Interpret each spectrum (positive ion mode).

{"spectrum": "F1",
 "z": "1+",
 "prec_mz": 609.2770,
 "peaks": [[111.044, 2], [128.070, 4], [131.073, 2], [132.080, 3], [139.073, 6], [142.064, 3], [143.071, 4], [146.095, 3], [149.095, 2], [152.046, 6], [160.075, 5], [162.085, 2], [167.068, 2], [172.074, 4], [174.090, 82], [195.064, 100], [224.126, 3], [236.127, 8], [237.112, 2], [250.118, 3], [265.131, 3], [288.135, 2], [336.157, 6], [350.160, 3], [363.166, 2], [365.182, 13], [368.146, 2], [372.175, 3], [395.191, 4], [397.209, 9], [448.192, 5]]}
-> C33H40N2O9, [M+H]+: Reserpine or an isomer (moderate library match). COC(=O)C1C2CC3c4[nH]c5cc(OC)ccc5c4CCN3CC2CC(OC(=O)c2cc(OC)c(OC)c(OC)c2)C1OC. It comes off at 399 s. Collision energy 46.
Peaks: m/z 111.044 C6H7O2+; m/z 132.080 C9H10N+; m/z 160.075 C10H10NO+; m/z 174.090 C11H12NO+; m/z 195.064 C10H11O4+; m/z 224.126 C12H18NO3+; m/z 236.127 C13H18NO3+; m/z 336.157 C21H22NO3+; m/z 397.209 C23H29N2O4+

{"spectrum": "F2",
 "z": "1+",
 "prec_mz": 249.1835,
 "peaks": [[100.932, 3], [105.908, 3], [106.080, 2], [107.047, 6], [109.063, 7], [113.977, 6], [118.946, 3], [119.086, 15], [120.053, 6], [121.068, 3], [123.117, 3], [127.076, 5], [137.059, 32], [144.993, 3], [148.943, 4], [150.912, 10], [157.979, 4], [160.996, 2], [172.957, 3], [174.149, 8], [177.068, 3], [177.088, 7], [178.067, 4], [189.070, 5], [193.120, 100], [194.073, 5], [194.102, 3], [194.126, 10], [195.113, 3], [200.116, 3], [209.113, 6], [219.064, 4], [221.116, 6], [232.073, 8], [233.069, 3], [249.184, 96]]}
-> The ion is C16H25O2+. It comes off at 400 s. Collision energy 17.
Peaks: m/z 109.063 C7H9O+ loss of C9H16O; m/z 119.086 C9H11+ loss of C7H14O2; m/z 127.076 C7H11O2+ loss of C9H14; m/z 137.059 C8H9O2+ loss of C8H16; m/z 193.120 C12H17O2+ loss of C4H8; m/z 249.184 C16H25O2+ precursor

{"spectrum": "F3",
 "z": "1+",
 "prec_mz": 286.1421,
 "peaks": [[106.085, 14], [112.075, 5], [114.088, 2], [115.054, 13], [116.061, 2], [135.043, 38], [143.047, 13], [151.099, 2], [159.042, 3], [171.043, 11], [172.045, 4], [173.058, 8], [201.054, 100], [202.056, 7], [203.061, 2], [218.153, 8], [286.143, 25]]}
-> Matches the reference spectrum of Piperine. Formula C17H19NO3, ion [M+H]+, structure O=C(C=CC=Cc1ccc2c(c1)OCO2)N1CCCCC1. Regioisomers cannot be ruled out by MS2. It comes off at 402 s. Collision energy 20.
Peaks: m/z 112.075 C6H10NO+ (*C(=O)N1CCCCC1); m/z 115.054 C9H7+ loss of C8H13NO3; m/z 135.043 C8H7O2+ loss of C9H13NO; m/z 143.047 C10H7O+ loss of C7H13NO2; m/z 159.042 C10H7O2+ loss of C7H13NO; m/z 171.043 C11H7O2+ loss of C6H13NO; m/z 173.058 C11H9O2+ (*C=CC=Cc1ccc2c(c1)OCO2); m/z 201.054 C12H9O3+ (*C(=O)C=CC=Cc1ccc2c(c1)OCO2); m/z 286.143 C17H20NO3+ precursor

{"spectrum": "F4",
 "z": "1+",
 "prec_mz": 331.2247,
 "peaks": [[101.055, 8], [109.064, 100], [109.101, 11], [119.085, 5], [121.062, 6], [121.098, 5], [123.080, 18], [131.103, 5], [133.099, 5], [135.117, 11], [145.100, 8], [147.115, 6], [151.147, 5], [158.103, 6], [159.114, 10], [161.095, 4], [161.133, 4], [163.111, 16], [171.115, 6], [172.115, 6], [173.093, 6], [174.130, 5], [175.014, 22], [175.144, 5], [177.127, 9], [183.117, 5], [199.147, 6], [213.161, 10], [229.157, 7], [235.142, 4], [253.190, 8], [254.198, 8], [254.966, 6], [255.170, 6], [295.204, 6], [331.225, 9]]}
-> The ion is C21H31O3+. It comes off at 402 s. Collision energy 24.
Structure candidates for C21H30O3 [M+H]+, most likely first: hydroxyprogesterone, CC(=O)C1(O)CCC2C3CCC4=CC(=O)CCC4(C)C3CCC21C (0.11); 16alpha-hydroxyprogesterone, CC(=O)C1C(O)CC2C3CCC4=CC(=O)CCC4(C)C3CCC21C (0.10); 21-hydroxyprogesterone64-85-7, CC12CCC(=O)C=C1CCC1C2CCC2(C)C(C(=O)CO)CCC12 (0.05); something else (0.74)
Peaks: m/z 109.064 C7H9O+; m/z 109.101 C8H13+; m/z 119.085 C9H11+; m/z 123.080 C8H11O+; m/z 135.117 C10H15+ loss of C11H16O3; m/z 145.100 C11H13+ loss of C10H18O3; m/z 147.115 C11H15+ loss of C10H16O3; m/z 151.147 C11H19+ loss of C10H12O3; m/z 161.095 C11H13O+ loss of C10H18O2; m/z 163.111 C11H15O+ loss of C10H16O2; m/z 171.115 C13H15+ loss of C8H16O3; m/z 177.127 C12H17O+ loss of C9H14O2; m/z 199.147 C15H19+ loss of C6H12O3; m/z 229.157 C16H21O+ loss of C5H10O2; m/z 295.204 C21H27O+ loss of 2 H2O; m/z 331.225 C21H31O3+ precursor

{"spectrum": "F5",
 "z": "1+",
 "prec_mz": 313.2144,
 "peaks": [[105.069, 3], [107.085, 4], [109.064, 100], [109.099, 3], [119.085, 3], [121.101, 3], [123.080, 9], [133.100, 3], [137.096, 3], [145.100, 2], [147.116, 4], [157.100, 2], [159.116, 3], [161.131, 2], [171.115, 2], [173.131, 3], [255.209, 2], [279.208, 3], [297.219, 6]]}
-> Ion C21H29O2+, likely [M+H]+ of C21H28O2; structure open. It comes off at 403 s. Collision energy 23.
Structure candidates for C21H28O2 [M+H]+, most likely first: 16-Dehydroprogesterone, CC(=O)C1=CCC2C3CCC4=CC(=O)CCC4(C)C3CCC12C (0.22); CC12CCC(=O)C=C1CCC1C2CCC2(C)C(=CC=O)CCC12 (0.12); ethisterone, C#CC1(O)CCC2C3CCC4=CC(=O)CCC4(C)C3CCC21C (0.07); CC=C1C(=O)CC2C3CC=C4CC(=O)CCC4(C)C3CCC12C (in silico) (0.04); something else (0.55)
Peaks: m/z 109.064 C7H9O+; m/z 123.080 C8H11O+ loss of C13H18O

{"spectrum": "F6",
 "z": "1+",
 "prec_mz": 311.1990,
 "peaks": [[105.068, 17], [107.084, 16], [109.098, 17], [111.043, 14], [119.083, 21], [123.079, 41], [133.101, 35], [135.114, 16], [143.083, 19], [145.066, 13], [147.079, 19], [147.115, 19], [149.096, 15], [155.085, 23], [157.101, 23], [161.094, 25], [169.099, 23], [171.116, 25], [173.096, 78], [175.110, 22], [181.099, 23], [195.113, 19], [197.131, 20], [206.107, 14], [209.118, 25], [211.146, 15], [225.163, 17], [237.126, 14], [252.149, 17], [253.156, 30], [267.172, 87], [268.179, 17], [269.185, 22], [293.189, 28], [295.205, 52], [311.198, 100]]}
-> The ion is C21H27O2+. Likely class: Steroids and steroid derivatives. It comes off at 403 s. Collision energy 22.
Structure candidates, most likely first: CC(=O)C1(O)CCC2C3=CC=C4CC(=O)CCC4(C)C3CCC21C as [M+H-H2O]+ (0.19); Nomegestrol, CC(=O)C1(O)CCC2C3C=C(C)C4=CC(=O)CCC4C3CCC21C as [M+H-H2O]+ (0.15); CC(=O)C1(O)CCC2C3CCC4=CC(=O)CC(O)C4(C)C3CCC21C as [M+H-2H2O]+ (0.08); something else (0.58)
Peaks: m/z 107.084 C8H11+; m/z 111.043 C6H7O2+; m/z 123.079 C8H11O+ loss of C13H16O; m/z 147.079 C10H11O+ loss of C11H16O; m/z 147.115 C11H15+ loss of C10H12O2; m/z 149.096 C10H13O+ loss of C11H14O; m/z 155.085 C12H11+ loss of C9H16O2; m/z 161.094 C11H13O+ loss of C10H14O; m/z 171.116 C13H15+ loss of C8H12O2; m/z 173.096 C12H13O+ loss of C9H14O; m/z 175.110 C12H15O+ loss of C9H12O; m/z 181.099 C14H13+ loss of C7H14O2; m/z 197.131 C15H17+ loss of C6H10O2; m/z 206.107 C16H14+•; m/z 211.146 C16H19+ loss of C5H8O2; m/z 225.163 C17H21+ loss of C4H6O2; m/z 237.126 C17H17O+ loss of C4H10O; m/z 252.149 C18H20O+•; m/z 253.156 C18H21O+ loss of C3H6O; m/z 267.172 C19H23O+ loss of C2H4O; m/z 293.189 C21H25O+ loss of H2O; m/z 311.198 C21H27O2+ precursor

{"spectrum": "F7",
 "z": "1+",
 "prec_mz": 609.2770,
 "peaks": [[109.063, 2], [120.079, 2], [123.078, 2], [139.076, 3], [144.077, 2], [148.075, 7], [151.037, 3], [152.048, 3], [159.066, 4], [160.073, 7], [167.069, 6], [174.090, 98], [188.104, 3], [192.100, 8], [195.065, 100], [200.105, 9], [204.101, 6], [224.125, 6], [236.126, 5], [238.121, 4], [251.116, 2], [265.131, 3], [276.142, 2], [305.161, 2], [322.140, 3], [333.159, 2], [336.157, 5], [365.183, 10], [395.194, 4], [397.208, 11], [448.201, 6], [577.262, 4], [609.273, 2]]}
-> C33H40N2O9, seen as [M+H]+. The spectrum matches Reserpine, COC(=O)C1C2CC3c4[nH]c5cc(OC)ccc5c4CCN3CC2CC(OC(=O)c2cc(OC)c(OC)c(OC)c2)C1OC (MSI level 2). It comes off at 409 s. Collision energy 46.
Peaks: m/z 148.075 C9H10NO+; m/z 152.048 C11H6N+; m/z 167.069 C9H11O3+ (*c1cc(OC)c(OC)c(OC)c1); m/z 174.090 C11H12NO+; m/z 192.100 C11H14NO2+; m/z 195.065 C10H11O4+ (*C(=O)c1cc(OC)c(OC)c(OC)c1); m/z 200.105 C13H14NO+; m/z 204.101 C12H14NO2+; m/z 236.126 C13H18NO3+; m/z 238.121 C16H16NO+; m/z 265.131 C17H17N2O+; m/z 276.142 C12H22NO6+; m/z 333.159 C21H21N2O2+; m/z 336.157 C21H22NO3+; m/z 365.183 C22H25N2O3+; m/z 397.208 C23H29N2O4+; m/z 609.273 C33H41N2O9+ precursor

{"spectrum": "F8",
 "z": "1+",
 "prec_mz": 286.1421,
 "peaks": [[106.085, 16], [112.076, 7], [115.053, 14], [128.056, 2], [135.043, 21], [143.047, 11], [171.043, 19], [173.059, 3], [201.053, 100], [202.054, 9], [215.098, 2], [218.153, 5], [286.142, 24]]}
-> Best structure, with high confidence: Piperine, O=C(C=CC=Cc1ccc2c(c1)OCO2)N1CCCCC1 (C17H19NO3, [M+H]+). It comes off at 412 s. Collision energy 20.
Structure candidates for C17H19NO3 [M+H]+, most likely first: Piperine, O=C(C=CC=Cc1ccc2c(c1)OCO2)N1CCCCC1 (0.92); something else (0.08)
Peaks: m/z 106.085 C4H12NO2+ loss of C13H8O; m/z 112.076 C6H10NO+ (*C(=O)N1CCCCC1); m/z 115.053 C9H7+ loss of C8H13NO3; m/z 135.043 C8H7O2+ loss of C9H13NO; m/z 143.047 C10H7O+ loss of C7H13NO2; m/z 171.043 C11H7O2+ loss of C6H13NO; m/z 201.053 C12H9O3+ (*C(=O)C=CC=Cc1ccc2c(c1)OCO2); m/z 286.142 C17H20NO3+ precursor

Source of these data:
Sample origin: Homo sapiens
Acquired on: Agilent 6550 QTOF
Sample: method: RPLC positive mode; material: follicular fluid; sample source: Follicular fluid; fertility status: Control
Study: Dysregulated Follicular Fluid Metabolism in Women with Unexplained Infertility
